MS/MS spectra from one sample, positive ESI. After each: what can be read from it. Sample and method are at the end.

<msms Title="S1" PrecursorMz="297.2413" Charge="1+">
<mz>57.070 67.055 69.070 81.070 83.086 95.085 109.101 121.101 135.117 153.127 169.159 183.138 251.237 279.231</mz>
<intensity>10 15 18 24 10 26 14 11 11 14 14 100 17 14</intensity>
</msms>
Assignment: Fragment formulas: 251.237 C17H31O+, 183.138 C11H19O2+, 95.085 C7H11+, 81.070 C6H9+, 69.070 C5H9+, 67.055 C5H7+. Ion formula C18H33O3+; adduct and structure open. RT 6.7 min.

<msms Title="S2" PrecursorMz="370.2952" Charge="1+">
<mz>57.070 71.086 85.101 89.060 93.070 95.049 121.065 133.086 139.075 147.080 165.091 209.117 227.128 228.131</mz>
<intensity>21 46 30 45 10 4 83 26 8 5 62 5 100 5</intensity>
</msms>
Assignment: C21H40NO4+; most likely C21H36O4 as [M+NH4]+. No structure assigned. Class: Phenol ethers. RT 6.8 min.
Structure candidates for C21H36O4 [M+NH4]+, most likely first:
  29% CCCCCCC(C)(C)c1ccc(OCCOCCOCCO)cc1
  71% none of these

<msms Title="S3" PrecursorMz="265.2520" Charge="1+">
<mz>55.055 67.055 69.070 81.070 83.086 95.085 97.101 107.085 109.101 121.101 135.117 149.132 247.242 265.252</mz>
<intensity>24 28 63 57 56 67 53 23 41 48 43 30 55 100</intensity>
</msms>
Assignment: Main product ions: 95.085 C7H11+, 69.070 C5H9+. Ion formula C18H33O+; adduct and structure open. RT 6.8 min.

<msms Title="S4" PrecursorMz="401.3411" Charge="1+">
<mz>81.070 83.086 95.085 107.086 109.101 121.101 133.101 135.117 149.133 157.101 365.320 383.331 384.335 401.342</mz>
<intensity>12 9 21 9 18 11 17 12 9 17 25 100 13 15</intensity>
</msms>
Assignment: Ion formula C27H45O2+; adduct and structure open. Class: Steroids and steroid derivatives. RT 6.8 min.

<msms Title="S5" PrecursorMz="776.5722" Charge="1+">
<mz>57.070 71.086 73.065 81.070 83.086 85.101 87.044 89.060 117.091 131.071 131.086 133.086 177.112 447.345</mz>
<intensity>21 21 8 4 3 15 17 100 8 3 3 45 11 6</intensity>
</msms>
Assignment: C38H82NO14+; most likely C38H78O14 as [M+NH4]+. No structure assigned. RT 6.8 min.
Structure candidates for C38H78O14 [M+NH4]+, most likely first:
  47% CCCCCCCCCCCCOCCOCCOCCOCCOCCOCCOCCOCCOCCOCCOCCOCCOCCO
  53% none of these

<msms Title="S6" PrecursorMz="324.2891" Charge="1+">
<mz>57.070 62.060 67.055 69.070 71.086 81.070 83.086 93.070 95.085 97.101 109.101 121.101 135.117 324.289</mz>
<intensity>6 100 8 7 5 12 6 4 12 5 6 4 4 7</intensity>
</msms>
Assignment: Lipid NAE 18:2 (C20H37NO2, [M+H]+); chains and positions are not fixed. RT 6.8 min.

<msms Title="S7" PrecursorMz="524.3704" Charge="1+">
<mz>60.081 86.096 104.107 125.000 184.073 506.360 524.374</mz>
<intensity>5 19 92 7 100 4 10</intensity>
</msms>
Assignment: Fragments: 184.073 C5H15NO4P+, 104.107 C5H14NO+. Level 3: LPC 18:0 | C26H54NO7P | [M+H]+. The spectrum gives chain length, not branching or attachment site. RT 6.9 min.

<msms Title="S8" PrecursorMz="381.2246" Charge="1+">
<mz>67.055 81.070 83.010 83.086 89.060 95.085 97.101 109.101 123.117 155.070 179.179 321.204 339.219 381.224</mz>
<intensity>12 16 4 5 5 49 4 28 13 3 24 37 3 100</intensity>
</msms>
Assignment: Assigned ions: 321.204 C17H30NaO4+, 95.085 C7H11+. C19H34NaO6+; most likely C19H34O6 as [M+Na]+. No structure assigned. RT 6.9 min.
Structure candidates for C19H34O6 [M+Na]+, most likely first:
  10% CCCCCCCCCCC(OC(C)=O)C(COC(C)=O)OC(C)=O (in silico)
  7% (8,10-diacetyloxy-5,7,9-trimethyldecyl) acetate, CC(=O)OCCCCC(C)CC(C)C(OC(C)=O)C(C)COC(C)=O
  3% 2,2-bis(acetyloxymethyl)undecyl acetate, CCCCCCCCCC(COC(C)=O)(COC(C)=O)COC(C)=O
  80% none of these

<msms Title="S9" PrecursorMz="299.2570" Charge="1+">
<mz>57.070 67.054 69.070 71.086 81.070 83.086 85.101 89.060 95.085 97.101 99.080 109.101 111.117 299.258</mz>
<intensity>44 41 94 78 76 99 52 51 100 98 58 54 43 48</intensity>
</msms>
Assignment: Peaks explained: 97.101 C7H13+, 95.085 C7H11+, 83.086 C6H11+. Ion formula C18H35O3+; adduct and structure open. RT 6.9 min.

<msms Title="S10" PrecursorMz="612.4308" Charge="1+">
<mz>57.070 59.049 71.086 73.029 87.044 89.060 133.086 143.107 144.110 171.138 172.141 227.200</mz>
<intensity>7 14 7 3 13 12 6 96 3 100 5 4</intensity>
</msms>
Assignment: Assigned ions: 171.138 C10H19O2+, 143.107 C8H15O2+, 87.044 C4H7O2+, 59.049 C3H7O+. C30H62NO11+; most likely C30H58O11 as [M+NH4]+. No structure assigned. Class: Fatty Acyls. RT 6.9 min.
Structure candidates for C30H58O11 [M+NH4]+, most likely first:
  23% CCCCCC(=O)OCCOCCOCCOCCOCCOCCOCCOCCOC(=O)C(CC)CCCC
  20% CCCCCCCC(=O)OCCOCCOCCOCCOCCOCCOCCOCCOC(=O)CCCCC
  57% none of these

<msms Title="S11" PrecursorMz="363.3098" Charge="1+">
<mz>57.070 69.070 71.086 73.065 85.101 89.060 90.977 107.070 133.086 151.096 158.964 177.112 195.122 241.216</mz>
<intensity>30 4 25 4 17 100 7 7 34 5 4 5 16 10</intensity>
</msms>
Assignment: Main product ions: 195.122 C8H19O5+, 151.096 C6H15O4+, 107.070 C4H11O3+, 85.101 C6H13+, 71.086 C5H11+, 57.070 C4H9+. C20H42O5, [M+H]+: 3,6,9,12-Tetraoxatetracosan-1-ol or an isomer (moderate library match). CCCCCCCCCCCCOCCOCCOCCOCCO Branching and double-bond position are not determined by this spectrum. RT 7.0 min.

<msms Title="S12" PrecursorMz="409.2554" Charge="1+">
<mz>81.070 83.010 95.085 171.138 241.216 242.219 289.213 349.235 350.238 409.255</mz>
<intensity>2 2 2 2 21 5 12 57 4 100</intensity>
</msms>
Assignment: C21H38NaO6+; most likely C21H38O6 as [M+Na]+. No structure assigned. RT 7.0 min.

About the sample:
Organism or sample type: Homo sapiens
Acquired on: Q Exactive
Study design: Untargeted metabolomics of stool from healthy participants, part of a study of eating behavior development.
Run details: material: stool; clinical group: healthy; extract: ethanol-water (9:1); method: C18 RP-UHPLC, Q Exactive, positive mode
Data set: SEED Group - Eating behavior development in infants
Keywords: Metabolomics
MassIVE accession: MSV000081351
